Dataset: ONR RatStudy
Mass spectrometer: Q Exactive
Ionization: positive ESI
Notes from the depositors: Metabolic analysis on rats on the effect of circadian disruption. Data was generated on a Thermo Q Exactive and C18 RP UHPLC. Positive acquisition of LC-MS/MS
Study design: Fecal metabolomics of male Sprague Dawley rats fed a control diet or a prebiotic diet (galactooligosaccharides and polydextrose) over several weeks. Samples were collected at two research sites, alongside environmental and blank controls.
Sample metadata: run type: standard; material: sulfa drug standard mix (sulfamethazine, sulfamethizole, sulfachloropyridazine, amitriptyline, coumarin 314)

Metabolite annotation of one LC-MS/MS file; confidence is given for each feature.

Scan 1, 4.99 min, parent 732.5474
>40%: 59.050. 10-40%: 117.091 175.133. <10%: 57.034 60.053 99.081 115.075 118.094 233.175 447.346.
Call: Best structure, with high confidence: PPG (12), CC(O)COC(C)COC(C)COC(C)COC(C)COC(C)COC(C)COC(C)COC(C)COC(C)COC(C)COC(C)CO (C36H74O13, [M+NH4]+).
Assigned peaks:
57.034 C3H5O+
59.050 C3H7O+
115.075 C6H11O2+
117.091 C6H13O2+
175.133 C9H19O3+
233.175 C12H25O4+
Structure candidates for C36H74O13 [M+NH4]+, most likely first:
PPG (12), CC(O)COC(C)COC(C)COC(C)COC(C)COC(C)COC(C)COC(C)COC(C)COC(C)COC(C)COC(C)CO: 0.95
none of these: 0.05

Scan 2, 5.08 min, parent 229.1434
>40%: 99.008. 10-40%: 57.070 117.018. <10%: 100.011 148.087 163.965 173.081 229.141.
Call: Ion C12H21O4+, likely [M+H]+ of C12H20O4; structure open.
Assigned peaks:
57.070 C4H9+
99.008 C4H3O3+
117.018 C4H5O4+
Structure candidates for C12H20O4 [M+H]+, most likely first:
bis(2-methylpropyl) (E)-but-2-enedioate, CC(C)COC(=O)C=CC(=O)OCC(C)C: 0.30
Dibutyl maleate, CCCCOC(=O)C=CC(=O)OCCCC: 0.29
bis(2-methylpropyl) 2-methylidenepropanedioate, C=C(C(=O)OCC(C)C)C(=O)OCC(C)C: 0.05
none of these: 0.36

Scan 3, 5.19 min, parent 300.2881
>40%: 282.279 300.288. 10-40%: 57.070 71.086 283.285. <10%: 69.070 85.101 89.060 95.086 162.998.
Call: Ion C18H38NO2+, likely [M+H]+ of C18H37NO2; structure open.
Assigned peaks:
57.070 C4H9+
69.070 C5H9+
71.086 C5H11+
85.101 C6H13+
95.086 C7H11+
282.279 C18H36NO+ (loss of H2O)
300.288 C18H38NO2+ precursor
Structure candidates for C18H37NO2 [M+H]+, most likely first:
3-dehydro-sphinganine, CCCCCCCCCCCCCCCC(=O)C(N)CO: 0.08
3-hydroxyoctadecanamide, CCCCCCCCCCCCCCCC(O)CC(N)=O (in silico): 0.05
2-hydroxyoctadecanamide, CCCCCCCCCCCCCCCCC(O)C(N)=O: 0.05
none of these: 0.82

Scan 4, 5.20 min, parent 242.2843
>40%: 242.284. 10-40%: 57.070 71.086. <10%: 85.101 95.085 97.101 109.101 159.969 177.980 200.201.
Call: Ion formula C16H36N+; adduct and structure open.
Assigned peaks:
57.070 C4H9+
71.086 C5H11+
85.101 C6H13+
97.101 C7H13+
242.284 C16H36N+ precursor

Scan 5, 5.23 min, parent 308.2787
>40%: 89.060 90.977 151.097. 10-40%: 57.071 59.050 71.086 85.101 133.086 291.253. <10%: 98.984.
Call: Ion C16H38NO4+, likely [M+NH4]+ of C16H34O4; structure open.
Assigned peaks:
57.071 C4H9+
59.050 C3H7O+
71.086 C5H11+
85.101 C6H13+
151.097 C6H15O4+
291.253 C16H35O4+ (loss of NH3)
Structure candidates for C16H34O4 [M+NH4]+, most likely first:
2-[2-(2-decoxyethoxy)ethoxy]ethanol, CCCCCCCCCCOCCOCCOCCO: 0.49
2-[2-[2-(8-methylnonoxy)ethoxy]ethoxy]ethanol, CC(C)CCCCCCCOCCOCCOCCO: 0.14
2-[2-[2-(3-methylnonoxy)ethoxy]ethoxy]ethanol, CCCCCCC(C)CCOCCOCCOCCO: 0.06
2-[2-[2-(7-methylnonoxy)ethoxy]ethoxy]ethanol, CCC(C)CCCCCCOCCOCCOCCO: 0.04
none of these: 0.27

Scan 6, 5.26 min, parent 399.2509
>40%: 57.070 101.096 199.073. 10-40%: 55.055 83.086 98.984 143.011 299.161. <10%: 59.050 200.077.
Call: Ion formula C18H40O7P+; adduct and structure open. Class: Organic phosphoric acids and derivatives.
Assigned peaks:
55.055 C4H7+
57.070 C4H9+
59.050 C3H7O+
83.086 C6H11+
98.984 H4O4P+
101.096 C6H13O+
143.011 C2H8O5P+
199.073 C6H16O5P+
299.161 C12H28O6P+

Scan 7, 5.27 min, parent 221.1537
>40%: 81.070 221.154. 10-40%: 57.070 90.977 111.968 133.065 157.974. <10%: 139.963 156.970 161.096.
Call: Ion C14H21O2+, likely [M+H]+ of C14H20O2; structure open.
Assigned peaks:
57.070 C4H9+
81.070 C6H9+
133.065 C9H9O+ (loss of C5H12O)
161.096 C11H13O+ (loss of C3H8O)
221.154 C14H21O2+ precursor

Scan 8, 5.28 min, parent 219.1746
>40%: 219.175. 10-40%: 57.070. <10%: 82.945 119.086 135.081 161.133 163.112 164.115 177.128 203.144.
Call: Ion C15H23O+, likely [M+H]+ of C15H22O; structure open.
Assigned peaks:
57.070 C4H9+
119.086 C9H11+
135.081 C9H11O+ (loss of C6H12)
161.133 C12H17+ (loss of C3H6O)
163.112 C11H15O+ (loss of C4H8)
177.128 C12H17O+ (loss of C3H6)
203.144 C14H19O+ (loss of CH4)
219.175 C15H23O+ precursor
Structure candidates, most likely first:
3,5-Di-tert-butylbenzaldehyde, CC(C)(C)c1cc(C=O)cc(C(C)(C)C)c1 as [M+H]+: 0.37
3,5-Di-tert-butyl-4-hydroxybenzyl alcohol, CC(C)(C)c1cc(CO)cc(C(C)(C)C)c1O as [M+H-H2O]+: 0.05
none of these: 0.58

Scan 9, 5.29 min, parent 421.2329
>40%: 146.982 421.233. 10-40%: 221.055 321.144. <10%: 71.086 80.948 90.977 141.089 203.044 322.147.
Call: Ion C18H39NaO7P+, likely [M+Na]+ of C18H39O7P; structure open.
Assigned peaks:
71.086 C5H11+
141.089 C6H14NaO2+
146.982 C2H5NaO4P+
203.044 C6H13NaO4P+
221.055 C6H15NaO5P+
321.144 C12H27NaO6P+
421.233 C18H39NaO7P+ precursor
Structure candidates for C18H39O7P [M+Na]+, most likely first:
Tri(butoxyethyl)phosphate, CCCCOCCOP(=O)(OCCOCCCC)OCCOCCCC: 0.17
none of these: 0.83

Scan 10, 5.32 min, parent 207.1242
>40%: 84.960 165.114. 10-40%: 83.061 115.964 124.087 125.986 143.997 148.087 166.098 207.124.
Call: Ion formula C10H15N4O+; adduct and structure open.
Assigned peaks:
83.061 C4H7N2+
124.087 C6H10N3+ (loss of C4H5NO)
148.087 C8H10N3+ (loss of C2H5NO)
165.114 C8H13N4+ (loss of C2H2O)
166.098 C8H12N3O+ (loss of C2H3N)
207.124 C10H15N4O+ precursor

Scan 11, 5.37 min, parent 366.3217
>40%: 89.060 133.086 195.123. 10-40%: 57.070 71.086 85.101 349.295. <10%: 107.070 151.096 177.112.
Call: Ion C19H44NO5+, likely [M+NH4]+ of C19H40O5; structure open.
Assigned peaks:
57.070 C4H9+
71.086 C5H11+
85.101 C6H13+
107.070 C4H11O3+
151.096 C6H15O4+
195.123 C8H19O5+
349.295 C19H41O5+ (loss of NH3)
Structure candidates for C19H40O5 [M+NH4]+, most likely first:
2-[2-[2-(2-undecoxyethoxy)ethoxy]ethoxy]ethanol, CCCCCCCCCCCOCCOCCOCCOCCO: 0.49
none of these: 0.51

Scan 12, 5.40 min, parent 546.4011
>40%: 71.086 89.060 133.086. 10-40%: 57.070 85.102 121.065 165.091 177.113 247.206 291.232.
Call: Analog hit: Nonoxynol-9 | CCCCCCCCCc1ccc(OCCOCCOCCOCCOCCOCCOCCOCCOCCO)cc1 | [M+NH4]+ | delta -88.0524 | -C4H8O2. Formula C29H52O8, [M+NH4]+. The scaffold is a hypothesis.
Assigned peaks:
57.070 C4H9+
71.086 C5H11+
85.102 C6H13+
121.065 C8H9O+
165.091 C10H13O2+
247.206 C17H27O+
291.232 C19H31O2+

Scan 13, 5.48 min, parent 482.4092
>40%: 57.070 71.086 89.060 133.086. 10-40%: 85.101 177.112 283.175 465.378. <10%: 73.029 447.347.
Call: Ion C25H56NO7+, likely [M+NH4]+ of C25H52O7; structure open.
Assigned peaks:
57.070 C4H9+
71.086 C5H11+
73.029 C3H5O2+
85.101 C6H13+
283.175 C12H27O7+
465.378 C25H53O7+ (loss of NH3)
Structure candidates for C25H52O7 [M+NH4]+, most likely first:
CCCCCCCCCCCCCOCCOCCOCCOCCOCCOCCO: 0.30
CC(C)CCCCCCCCCCOCCOCCOCCOCCOCCOCCO: 0.11
none of these: 0.59

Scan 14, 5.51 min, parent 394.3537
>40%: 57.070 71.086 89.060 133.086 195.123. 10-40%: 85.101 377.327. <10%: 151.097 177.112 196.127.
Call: Ion C21H48NO5+, likely [M+NH4]+ of C21H44O5; structure open.
Assigned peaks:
57.070 C4H9+
71.086 C5H11+
85.101 C6H13+
151.097 C6H15O4+
195.123 C8H19O5+
377.327 C21H45O5+ (loss of NH3)
Structure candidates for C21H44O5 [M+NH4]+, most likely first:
2-[2-[2-(2-tridecoxyethoxy)ethoxy]ethoxy]ethanol, CCCCCCCCCCCCCOCCOCCOCCOCCO: 0.30
2-[2-[2-[2-(11-methyldodecoxy)ethoxy]ethoxy]ethoxy]ethanol, CC(C)CCCCCCCCCCOCCOCCOCCOCCO: 0.05
none of these: 0.65

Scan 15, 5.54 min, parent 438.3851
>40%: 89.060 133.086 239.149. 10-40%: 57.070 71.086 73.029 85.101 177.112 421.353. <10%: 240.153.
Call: Ion C23H52NO6+, likely [M+NH4]+ of C23H48O6; structure open.
Assigned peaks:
57.070 C4H9+
71.086 C5H11+
73.029 C3H5O2+
85.101 C6H13+
239.149 C10H23O6+
421.353 C23H49O6+ (loss of NH3)
Structure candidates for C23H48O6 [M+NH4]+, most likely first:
2-[2-[2-[2-(2-tridecoxyethoxy)ethoxy]ethoxy]ethoxy]ethanol, CCCCCCCCCCCCCOCCOCCOCCOCCOCCO: 0.49
none of these: 0.51

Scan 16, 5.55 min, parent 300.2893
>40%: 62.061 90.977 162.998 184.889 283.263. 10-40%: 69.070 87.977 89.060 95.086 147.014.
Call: [M+H]+ of NAE 16:0, C18H37NO2 (rule-based lipid annotation). Branching and the place of the chain on the backbone are not determined.
Assigned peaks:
62.061 C2H8NO+
69.070 C5H9+
95.086 C7H11+
283.263 C18H35O2+ (loss of NH3)

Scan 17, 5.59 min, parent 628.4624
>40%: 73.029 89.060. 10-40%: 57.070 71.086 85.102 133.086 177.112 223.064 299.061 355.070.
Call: Ion C31H66NO11+, likely [M+NH4]+ of C31H62O11; structure open.
Assigned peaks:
57.070 C4H9+
71.086 C5H11+
73.029 C3H5O2+
85.102 C6H13+
89.060 C4H9O2+
133.086 C6H13O3+
177.112 C8H17O4+

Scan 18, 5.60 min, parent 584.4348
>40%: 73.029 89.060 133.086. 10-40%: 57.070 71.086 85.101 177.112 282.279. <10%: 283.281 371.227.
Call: Ion C29H62NO10+, likely [M+NH4]+ of C29H58O10; structure open.
Assigned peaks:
57.070 C4H9+
71.086 C5H11+
73.029 C3H5O2+
85.101 C6H13+
89.060 C4H9O2+
133.086 C6H13O3+
177.112 C8H17O4+
282.279 C18H36NO+
371.227 C16H35O9+
Structure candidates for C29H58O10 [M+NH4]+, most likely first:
CCCCCCCCCCCC1OCC(COCCOCCOCCOCCOCCOCCOCCO)O1: 0.07
CCCCCCCCCCCCOCCOCCOCCOCCOCCOCCOCCOCCOC=O (in silico): 0.06
CCCCCCCCCCOCCOCCOCCOCCOCCOCCOCCOCCC(=O)OCC: 0.04
none of these: 0.83

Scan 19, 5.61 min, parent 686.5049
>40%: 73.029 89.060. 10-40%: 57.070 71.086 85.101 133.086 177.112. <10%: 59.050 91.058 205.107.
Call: Ion C34H72NO12+, likely [M+NH4]+ of C34H68O12; structure open. Class: Carboxylic acids and derivatives.
Assigned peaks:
57.070 C4H9+
71.086 C5H11+
73.029 C3H5O2+
85.101 C6H13+
89.060 C4H9O2+
133.086 C6H13O3+
177.112 C8H17O4+
205.107 C9H17O5+
Structure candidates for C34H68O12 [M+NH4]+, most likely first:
CCCCCCCCCCCCCOCCOCCOCCOCCOCCOCCOCCOCCOCCOCCC(=O)O: 0.17
CCCCCCCCCCCCCOCCOCCOCCOCCOCCOCCOCCOCCOCCOCCOC=O (in silico): 0.12
none of these: 0.71

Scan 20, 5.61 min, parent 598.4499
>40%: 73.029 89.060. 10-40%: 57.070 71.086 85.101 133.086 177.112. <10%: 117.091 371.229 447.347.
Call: Ion C30H64NO10+, likely [M+NH4]+ of C30H60O10; structure open. Class: Carboxylic acids and derivatives.
Assigned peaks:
57.070 C4H9+
71.086 C5H11+
73.029 C3H5O2+
85.101 C6H13+
89.060 C4H9O2+
117.091 C6H13O2+
133.086 C6H13O3+
177.112 C8H17O4+
371.229 C16H35O9+
Structure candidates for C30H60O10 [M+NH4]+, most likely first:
CCCCCCCCCCCCCOCCOCCOCCOCCOCCOCCOCCOCCOC=O (in silico): 0.18
CCCCCCCCCCCCCOCCOCCOCCOCCOCCOCCOCCOCCC(=O)O: 0.04
none of these: 0.78

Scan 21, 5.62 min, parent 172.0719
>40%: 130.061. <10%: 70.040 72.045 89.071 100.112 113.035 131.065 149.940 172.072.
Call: Ion C6H10N3O3+, likely [M+H]+ of C6H9N3O3; structure open.
Assigned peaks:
72.045 C3H6NO+
89.071 C3H9N2O+ (loss of C3HNO2)
130.061 C4H8N3O2+ (loss of C2H2O)
172.072 C6H10N3O3+ precursor

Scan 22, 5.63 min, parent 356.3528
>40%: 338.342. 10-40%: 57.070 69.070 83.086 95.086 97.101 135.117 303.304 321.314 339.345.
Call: Ion formula C22H46NO2+; adduct and structure open.
Assigned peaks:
57.070 C4H9+
69.070 C5H9+
83.086 C6H11+
95.086 C7H11+
97.101 C7H13+
135.117 C10H15+
303.304 C22H39+ (loss of 2 H2O + NH3)
321.314 C22H41O+ (loss of H2O + NH3)
338.342 C22H44NO+ (loss of H2O)

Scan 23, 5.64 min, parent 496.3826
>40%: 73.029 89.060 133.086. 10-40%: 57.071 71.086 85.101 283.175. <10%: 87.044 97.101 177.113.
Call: Ion C25H54NO8+, likely [M+NH4]+ of C25H50O8; structure open.
Assigned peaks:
57.071 C4H9+
71.086 C5H11+
73.029 C3H5O2+
85.101 C6H13+
87.044 C4H7O2+
89.060 C4H9O2+
97.101 C7H13+
133.086 C6H13O3+
177.113 C8H17O4+
283.175 C12H27O7+
Structure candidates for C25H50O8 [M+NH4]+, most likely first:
CCCCCCCCCCCCOCCOCCOCCOCCOCCOCCOC=O (in silico): 0.18
none of these: 0.82

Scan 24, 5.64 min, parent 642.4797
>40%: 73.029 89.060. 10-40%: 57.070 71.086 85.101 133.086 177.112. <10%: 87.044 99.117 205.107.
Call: Ion C32H68NO11+, likely [M+NH4]+ of C32H64O11; structure open.
Assigned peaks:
57.070 C4H9+
71.086 C5H11+
73.029 C3H5O2+
85.101 C6H13+
87.044 C4H7O2+
89.060 C4H9O2+
133.086 C6H13O3+
177.112 C8H17O4+
205.107 C9H17O5+
Structure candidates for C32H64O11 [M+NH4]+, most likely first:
CCCCCCCCCCCCCOCCOCCOCCOCCOCCOCCOCCOCCOCCOC=O (in silico): 0.15
CCCCCCCCCCCCCOCCOCCOCCOCCOCCOCCOCCOCCOCCC(=O)O: 0.05
none of these: 0.80

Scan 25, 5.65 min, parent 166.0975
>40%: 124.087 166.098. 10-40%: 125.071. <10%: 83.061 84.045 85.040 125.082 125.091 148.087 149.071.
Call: Ion formula C8H12N3O+; adduct and structure open.
Assigned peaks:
83.061 C4H7N2+ (loss of C4H5NO)
84.045 C4H6NO+ (loss of C4H6N2)
124.087 C6H10N3+ (loss of C2H2O)
125.071 C6H9N2O+ (loss of C2H3N)
148.087 C8H10N3+ (loss of H2O)
149.071 C8H9N2O+ (loss of NH3)
166.098 C8H12N3O+ precursor

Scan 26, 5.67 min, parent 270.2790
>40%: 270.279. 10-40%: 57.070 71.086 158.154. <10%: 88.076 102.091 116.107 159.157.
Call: Ion C17H36NO+, likely [M+H]+ of C17H35NO; structure open.
Assigned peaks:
57.070 C4H9+
71.086 C5H11+
102.091 C5H12NO+
116.107 C6H14NO+
158.154 C9H20NO+
270.279 C17H36NO+ precursor
Structure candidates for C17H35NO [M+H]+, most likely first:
N,N-bis(2-ethylhexyl)formamide, CCCCC(CC)CN(C=O)CC(CC)CCCC: 0.28
N,N-dioctylformamide, CCCCCCCCN(C=O)CCCCCCCC: 0.06
N-octylnonanamide, CCCCCCCCNC(=O)CCCCCCCC: 0.04
none of these: 0.62

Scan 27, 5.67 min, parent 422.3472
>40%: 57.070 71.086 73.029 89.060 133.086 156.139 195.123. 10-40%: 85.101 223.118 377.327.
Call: Ion formula C22H48NO6+; adduct and structure open.
Assigned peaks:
57.070 C4H9+
71.086 C5H11+
73.029 C3H5O2+
85.101 C6H13+
156.139 C9H18NO+
195.123 C8H19O5+
223.118 C9H19O6+
377.327 C21H45O5+ (loss of CH3NO)

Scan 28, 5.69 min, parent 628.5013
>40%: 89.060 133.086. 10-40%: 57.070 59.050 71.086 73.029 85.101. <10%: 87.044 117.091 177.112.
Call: Ion C32H70NO10+, likely [M+NH4]+ of C32H66O10; structure open.
Assigned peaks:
57.070 C4H9+
59.050 C3H7O+
71.086 C5H11+
73.029 C3H5O2+
85.101 C6H13+
87.044 C4H7O2+
89.060 C4H9O2+
117.091 C6H13O2+
133.086 C6H13O3+
177.112 C8H17O4+
Structure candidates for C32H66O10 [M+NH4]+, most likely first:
CCCCCCCCCCCCCCOCCOCCOCCOCCOCCOCCOCCOCCOCCO: 0.50
none of these: 0.50

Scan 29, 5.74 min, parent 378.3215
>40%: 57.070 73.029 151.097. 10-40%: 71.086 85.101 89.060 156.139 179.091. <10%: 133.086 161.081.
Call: Ion C20H44NO5+, likely [M+NH4]+ of C20H40O5; structure open.
Assigned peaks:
57.070 C4H9+
71.086 C5H11+
73.029 C3H5O2+
85.101 C6H13+
151.097 C6H15O4+
156.139 C9H18NO+
161.081 C7H13O4+
179.091 C7H15O5+
Structure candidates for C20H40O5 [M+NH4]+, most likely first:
CCCCCCCCCCCCCOCCOCCOCCOC=O (in silico): 0.17
none of these: 0.83

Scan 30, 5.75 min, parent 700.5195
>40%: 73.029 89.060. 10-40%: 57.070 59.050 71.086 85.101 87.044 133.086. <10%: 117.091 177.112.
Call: Ion C35H74NO12+, likely [M+NH4]+ of C35H70O12; structure open.
Assigned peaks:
57.070 C4H9+
59.050 C3H7O+
71.086 C5H11+
73.029 C3H5O2+
85.101 C6H13+
87.044 C4H7O2+
89.060 C4H9O2+
117.091 C6H13O2+
133.086 C6H13O3+
177.112 C8H17O4+
Structure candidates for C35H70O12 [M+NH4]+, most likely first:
CCCCCCCCCCCCOCCOCCOCCOCCOCCOCCOCCOCCOCCOCCC(=O)OCC: 0.10
CCCCCCCCCCCCCOCCOCCOCCOCCOCCOCCOCCOCCOCCOCCC(=O)OC: 0.07
none of these: 0.83

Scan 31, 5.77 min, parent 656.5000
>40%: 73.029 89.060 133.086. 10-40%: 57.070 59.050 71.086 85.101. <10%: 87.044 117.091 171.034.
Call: Ion C33H70NO11+, likely [M+NH4]+ of C33H66O11; structure open.
Assigned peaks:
57.070 C4H9+
59.050 C3H7O+
71.086 C5H11+
73.029 C3H5O2+
85.101 C6H13+
87.044 C4H7O2+
89.060 C4H9O2+
117.091 C6H13O2+
133.086 C6H13O3+
Structure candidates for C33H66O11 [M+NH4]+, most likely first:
CCCCCCCCCCCCCOCCOCCOCCOCCOCCOCCOCCOCCOCCC(=O)OC: 0.05
CCCCCCCCCCCCCOCCOCCOCCOCCOCCOCCOCCOCCOCCOC(C)=O: 0.05
CCCCCCCCCCOCCOCCOCCOCCOCCOCCOCCOCCOCCC(=O)OC(C)(C)C: 0.03
none of these: 0.87

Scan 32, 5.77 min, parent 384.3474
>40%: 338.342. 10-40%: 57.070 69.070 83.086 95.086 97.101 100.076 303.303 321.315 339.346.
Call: Ion C23H46NO3+, likely [M+H]+ of C23H45NO3; structure open.
Assigned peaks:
57.070 C4H9+
69.070 C5H9+
83.086 C6H11+
95.086 C7H11+
97.101 C7H13+
100.076 C5H10NO+
303.303 C22H39+ (loss of CH7NO3)
321.315 C22H41O+ (loss of CH5NO2)
338.342 C22H44NO+ (loss of CH2O2)

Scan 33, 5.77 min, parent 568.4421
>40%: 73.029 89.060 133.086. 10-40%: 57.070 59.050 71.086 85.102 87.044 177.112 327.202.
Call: Ion C29H62NO9+, likely [M+NH4]+ of C29H58O9; structure open. Class: Carboxylic acids and derivatives.
Assigned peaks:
57.070 C4H9+
59.050 C3H7O+
71.086 C5H11+
73.029 C3H5O2+
85.102 C6H13+
87.044 C4H7O2+
89.060 C4H9O2+
133.086 C6H13O3+
177.112 C8H17O4+
327.202 C14H31O8+

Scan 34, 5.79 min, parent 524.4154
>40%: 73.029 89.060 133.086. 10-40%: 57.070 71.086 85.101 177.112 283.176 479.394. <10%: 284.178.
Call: Ion C27H58NO8+, likely [M+NH4]+ of C27H54O8; structure open.
Assigned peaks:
57.070 C4H9+
71.086 C5H11+
73.029 C3H5O2+
85.101 C6H13+
283.176 C12H27O7+
479.394 C26H55O7+ (loss of CH3NO)
Structure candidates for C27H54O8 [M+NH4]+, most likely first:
CCCCCCCCCCCCCCOCCOCCOCCOCCOCCOCCOC=O (in silico): 0.14
none of these: 0.86

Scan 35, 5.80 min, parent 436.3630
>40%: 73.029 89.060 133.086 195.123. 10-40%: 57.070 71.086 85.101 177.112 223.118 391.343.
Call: Ion C23H50NO6+, likely [M+NH4]+ of C23H46O6; structure open.
Assigned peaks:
57.070 C4H9+
71.086 C5H11+
73.029 C3H5O2+
85.101 C6H13+
195.123 C8H19O5+
223.118 C9H19O6+
391.343 C22H47O5+ (loss of CH3NO)
Structure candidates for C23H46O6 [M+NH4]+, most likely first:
CCCCCCCCCCCCCCOCCOCCOCCOCCOC=O (in silico): 0.21
none of these: 0.79

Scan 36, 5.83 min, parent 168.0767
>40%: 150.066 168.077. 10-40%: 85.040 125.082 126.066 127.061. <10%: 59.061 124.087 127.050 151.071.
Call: Ion C7H10N3O2+, likely [M+H]+ of C7H9N3O2; structure open.
Assigned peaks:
59.061 C2H7N2+
85.040 C3H5N2O+ (loss of C4H5NO)
124.087 C6H10N3+ (loss of CO2)
126.066 C5H8N3O+ (loss of C2H2O)
127.050 C5H7N2O2+ (loss of C2H3N)
150.066 C7H8N3O+ (loss of H2O)
168.077 C7H10N3O2+ precursor
Structure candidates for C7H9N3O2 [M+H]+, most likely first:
N-(6-methoxypyrimidin-4-yl)acetamide, COc1cc(NC(C)=O)ncn1: 0.06
CC(=O)c1c(N)nc(C)[nH]c1=O (in silico): 0.04
N-(2-methyl-6-oxo-1H-pyrimidin-4-yl)acetamide, CC(=O)Nc1cc(=O)[nH]c(C)n1 (in silico): 0.03
none of these: 0.87

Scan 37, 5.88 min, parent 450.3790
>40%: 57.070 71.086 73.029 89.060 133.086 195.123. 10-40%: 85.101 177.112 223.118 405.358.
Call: Ion C24H52NO6+, likely [M+NH4]+ of C24H48O6; structure open. Class: Carboxylic acids and derivatives.
Assigned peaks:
57.070 C4H9+
71.086 C5H11+
73.029 C3H5O2+
85.101 C6H13+
195.123 C8H19O5+
223.118 C9H19O6+
405.358 C23H49O5+ (loss of CH3NO)
Structure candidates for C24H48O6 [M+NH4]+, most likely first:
CCCCCCCCCCCCCCCOCCOCCOCCOCCOC=O (in silico): 0.20
none of these: 0.80

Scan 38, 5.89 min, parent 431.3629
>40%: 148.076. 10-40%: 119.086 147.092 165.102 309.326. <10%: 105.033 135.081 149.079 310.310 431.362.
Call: Ion C27H47N2O2+, likely [M+H]+ of C27H46N2O2; structure open.
Assigned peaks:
105.033 C7H5O+
119.086 C9H11+
135.081 C9H11O+
147.092 C9H11N2+
148.076 C9H10NO+
165.102 C9H13N2O+
309.326 C20H41N2+
310.310 C20H40NO+
431.362 C27H47N2O2+ precursor
Structure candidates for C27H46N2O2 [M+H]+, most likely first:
CCCCCCCCCCCCCCCCCC(=O)NCCNC(=O)c1ccccc1 (in silico): 0.22
none of these: 0.78
